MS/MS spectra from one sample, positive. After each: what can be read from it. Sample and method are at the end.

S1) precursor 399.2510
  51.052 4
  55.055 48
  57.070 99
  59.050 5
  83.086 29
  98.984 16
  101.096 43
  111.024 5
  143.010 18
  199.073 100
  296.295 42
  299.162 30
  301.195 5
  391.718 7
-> The ion is C18H40O7P+. Likely class: Organic phosphoric acids and derivatives. (p = 1.00). tR 5.3 min.
Assigned peaks: 299.162: C12H28O6P+; 199.073: C6H16O5P+; 143.010: C2H8O5P+; 101.096: C6H13O+; 98.984: H4O4P+; 83.086: C6H11+; 59.050: C3H7O+; 57.070: C4H9+; 55.055: C4H7+

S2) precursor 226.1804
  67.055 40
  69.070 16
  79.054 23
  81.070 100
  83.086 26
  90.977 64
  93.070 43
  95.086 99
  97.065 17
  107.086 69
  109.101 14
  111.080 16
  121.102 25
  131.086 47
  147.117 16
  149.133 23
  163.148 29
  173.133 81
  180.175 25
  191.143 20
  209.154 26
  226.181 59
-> The ion is C13H24NO2+. (p = 1.00). tR 6.6 min.
Assigned peaks: 226.181: precursor; 209.154: C13H21O2+; 191.143: C13H19O+; 180.175: C12H22N+; 173.133: C13H17+; 163.148: C12H19+; 149.133: C11H17+; 147.117: C11H15+; 131.086: C10H11+; 121.102: C9H13+; 111.080: C7H11O+; 109.101: C8H13+; 107.086: C8H11+; 97.065: C6H9O+; 95.086: C7H11+; 93.070: C7H9+; 83.086: C6H11+; 81.070: C6H9+; 79.054: C6H7+; 69.070: C5H9+; 67.055: C5H7+

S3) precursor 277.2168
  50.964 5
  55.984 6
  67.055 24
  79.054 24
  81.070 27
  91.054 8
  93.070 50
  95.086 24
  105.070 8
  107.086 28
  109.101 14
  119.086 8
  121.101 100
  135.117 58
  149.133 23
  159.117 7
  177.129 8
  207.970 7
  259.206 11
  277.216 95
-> The ion is C18H29O2+. Likely class: Fatty Acyls. (p = 1.00). tR 5.1 min.
Assigned peaks: 277.216: precursor; 259.206: C18H27O+; 159.117: C12H15+; 149.133: C11H17+; 135.117: C10H15+; 121.101: C9H13+; 119.086: C9H11+; 109.101: C8H13+; 107.086: C8H11+; 105.070: C8H9+; 95.086: C7H11+; 93.070: C7H9+; 91.054: C7H7+; 81.070: C6H9+; 79.054: C6H7+; 67.055: C5H7+

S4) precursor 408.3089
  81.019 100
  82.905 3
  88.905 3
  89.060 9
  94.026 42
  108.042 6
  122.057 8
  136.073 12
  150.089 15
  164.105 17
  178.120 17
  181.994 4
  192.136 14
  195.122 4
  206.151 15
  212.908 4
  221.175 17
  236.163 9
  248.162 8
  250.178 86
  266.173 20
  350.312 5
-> Not annotated. tR 6.6 min.

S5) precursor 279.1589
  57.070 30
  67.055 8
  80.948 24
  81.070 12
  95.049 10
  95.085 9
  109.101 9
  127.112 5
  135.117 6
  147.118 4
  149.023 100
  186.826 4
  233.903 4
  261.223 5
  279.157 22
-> Likely formula C16H22O4 ([M+H]+, ion C16H23O4+). Likely class: Benzene and substituted derivatives. (p = 0.91). tR 5.4 min.
Assigned peaks: 279.157: precursor; 149.023: C8H5O3+; 147.118: C11H15+; 135.117: C10H15+; 127.112: C8H15O+; 109.101: C8H13+; 95.085: C7H11+; 95.049: C6H7O+; 81.070: C6H9+; 67.055: C5H7+; 57.070: C4H9+
Possible structures for C16H22O4 [M+H]+ (probability): Dibutyl phthalate, CCCCOC(=O)c1ccccc1C(=O)OCCCC (0.13); Diisobutyl phthalate, CC(C)COC(=O)c1ccccc1C(=O)OCC(C)C (0.05); O=C1CCC2(CC1)OOC1(O2)C2CC3CC(C2)CC1C3 (0.04); MEHP, CCCCC(CC)COC(=O)c1ccccc1C(=O)O (0.03); none of these (0.75)

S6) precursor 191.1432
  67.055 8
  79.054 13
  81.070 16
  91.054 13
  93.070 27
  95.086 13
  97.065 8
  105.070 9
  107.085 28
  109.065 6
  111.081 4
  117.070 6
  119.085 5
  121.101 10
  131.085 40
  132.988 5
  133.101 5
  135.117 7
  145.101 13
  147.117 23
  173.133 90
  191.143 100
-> The ion is C13H19O+. (p = 1.00). tR 6.6 min.
Assigned peaks: 191.143: precursor; 173.133: C13H17+; 147.117: C11H15+; 145.101: C11H13+; 135.117: C10H15+; 133.101: C10H13+; 131.085: C10H11+; 121.101: C9H13+; 119.085: C9H11+; 117.070: C9H9+; 111.081: C7H11O+; 109.065: C7H9O+; 107.085: C8H11+; 105.070: C8H9+; 97.065: C6H9O+; 95.086: C7H11+; 93.070: C7H9+; 91.054: C7H7+; 81.070: C6H9+; 79.054: C6H7+; 67.055: C5H7+

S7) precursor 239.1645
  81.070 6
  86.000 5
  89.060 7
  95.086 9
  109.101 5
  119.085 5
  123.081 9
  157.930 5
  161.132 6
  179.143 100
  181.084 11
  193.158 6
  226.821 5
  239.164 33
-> Likely formula C14H22O3 ([M+H]+, ion C14H23O3+). (p = 0.95). tR 5.1 min.
Assigned peaks: 239.164: precursor; 193.158: C13H21O+; 179.143: C12H19O+; 161.132: C12H17+; 123.081: C8H11O+; 119.085: C9H11+; 109.101: C8H13+; 95.086: C7H11+; 81.070: C6H9+
Possible structures for C14H22O3 [M+H]+ (probability): 3,4-Dimethyl-5-pentyl-2-furanpropanoic acid, CCCCCc1oc(CCC(=O)O)c(C)c1C (0.30); 2-(4-ethyl-2-oxo-3-pentylcyclopent-3-en-1-yl)acetic acid, CCCCCC1=C(CC)CC(CC(=O)O)C1=O (0.05); none of these (0.65)

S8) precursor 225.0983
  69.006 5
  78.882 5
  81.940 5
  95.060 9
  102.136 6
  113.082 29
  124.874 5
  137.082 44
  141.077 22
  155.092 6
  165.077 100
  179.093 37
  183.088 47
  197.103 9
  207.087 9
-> Likely formula C9H12N4O3 ([M+H]+, ion C9H13N4O3+). (p = 0.83). tR 10.1 min.
Assigned peaks: 207.087: C9H11N4O2+; 197.103: C8H13N4O2+; 183.088: C7H11N4O2+; 179.093: C8H11N4O+; 165.077: C7H9N4O+; 155.092: C6H11N4O+; 141.077: C5H9N4O+; 137.082: C6H9N4+; 113.082: C4H9N4+; 95.060: C5H7N2+

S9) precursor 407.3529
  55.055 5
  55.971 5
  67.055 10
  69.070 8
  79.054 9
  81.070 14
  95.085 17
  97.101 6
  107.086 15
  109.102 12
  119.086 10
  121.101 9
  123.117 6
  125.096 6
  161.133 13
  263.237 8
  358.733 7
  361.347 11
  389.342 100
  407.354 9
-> The ion is C26H47O3+. (p = 0.99). tR 6.0 min.
Assigned peaks: 407.354: precursor; 389.342: C26H45O2+; 361.347: C25H45O+; 263.237: C18H31O+; 161.133: C12H17+; 125.096: C8H13O+; 123.117: C9H15+; 121.101: C9H13+; 119.086: C9H11+; 109.102: C8H13+; 107.086: C8H11+; 97.101: C7H13+; 95.085: C7H11+; 81.070: C6H9+; 79.054: C6H7+; 69.070: C5H9+; 67.055: C5H7+; 55.055: C4H7+

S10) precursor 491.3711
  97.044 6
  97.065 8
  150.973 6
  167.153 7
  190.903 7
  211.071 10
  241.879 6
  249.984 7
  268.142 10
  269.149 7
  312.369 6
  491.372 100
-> No annotation. tR 6.6 min.

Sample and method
Organism: Homo sapiens
Instrument: Q Exactive
Clinical group: osteoarthritis
Material: plasma
Project: 05122022 Osteoarthritis plasma
